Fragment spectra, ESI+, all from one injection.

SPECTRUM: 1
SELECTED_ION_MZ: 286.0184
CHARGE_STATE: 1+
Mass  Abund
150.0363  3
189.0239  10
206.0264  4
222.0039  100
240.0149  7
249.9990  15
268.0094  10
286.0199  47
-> Ion C11H12NO4S2+, likely [M+H]+ of C11H11NO4S2; structure open. (p = 0.93). tR 4.9 min.
Peak assignments: m/z 222.0039 C10H8NOS2+ (CH2O2 + H2O lost) | m/z 240.0149 C10H10NO2S2+ (CH2O2 lost) | m/z 249.9990 C11H8NO2S2+ (2 H2O lost) | m/z 268.0094 C11H10NO3S2+ (H2O lost) | m/z 286.0199 C11H12NO4S2+ precursor
Ranked candidates for C11H11NO4S2 [M+H]+: O=C(O)CC(C(=O)O)c1ccc2c(c1)NC(S)S2 (11%) | 2-(2-sulfanyl-3H-1,3-benzothiazol-2-yl)butanedioic acid, O=C(O)CC(C(=O)O)C1(S)Nc2ccccc2S1 (4%) | something else (85%)

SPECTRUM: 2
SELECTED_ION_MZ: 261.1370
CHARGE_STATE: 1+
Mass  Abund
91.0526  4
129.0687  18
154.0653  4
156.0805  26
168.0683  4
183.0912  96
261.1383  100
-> Ion C18H17N2+, likely [M+H]+ of C18H16N2; structure open. (p = 1.00). tR 10.4 min.
Peak assignments: m/z 129.0687 C10H9+ (C8H8N2 lost) | m/z 156.0805 C11H10N+ (C7H7N lost) | m/z 183.0912 C12H11N2+ (C6H6 lost) | m/z 261.1383 C18H17N2+ precursor

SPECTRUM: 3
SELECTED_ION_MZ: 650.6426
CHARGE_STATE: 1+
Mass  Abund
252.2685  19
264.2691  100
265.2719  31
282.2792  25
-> Fragments are those of a ceramide. Mass fits Cer 18:1;O2/24:0, C42H83NO3, as [M+H]+. tR 22.3 min.
Peak assignments: m/z 252.2685 C17H34N+ | m/z 264.2691 C18H34N+ | m/z 282.2792 C18H36NO+

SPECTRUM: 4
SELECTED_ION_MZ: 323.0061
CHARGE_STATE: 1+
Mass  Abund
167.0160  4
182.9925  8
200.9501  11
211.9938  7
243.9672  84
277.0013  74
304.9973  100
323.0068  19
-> Ion C11H15O5S3+, likely [M+H]+ of C11H14O5S3; structure open. (p = 0.92). tR 6.2 min.
Peak assignments: m/z 167.0160 C8H7O2S+ (C3H8O3S2 lost) | m/z 182.9925 C8H7OS2+ (C3H8O4S lost) | m/z 200.9501 C7H5OS3+ (C4H10O4 lost) | m/z 277.0013 C10H13O3S3+ (CH2O2 lost) | m/z 304.9973 C11H13O4S3+ (H2O lost) | m/z 323.0068 C11H15O5S3+ precursor

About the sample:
Organism or sample type: Burkholderia cenocepacia
Instrument: impact II
Strain: C5424
Medium: SCFM2
Dose: 30 uM
Time: 48 h
Extract: C18 solid-phase extraction
Title: Burkholderia trimethoprim SCFM2vsLB
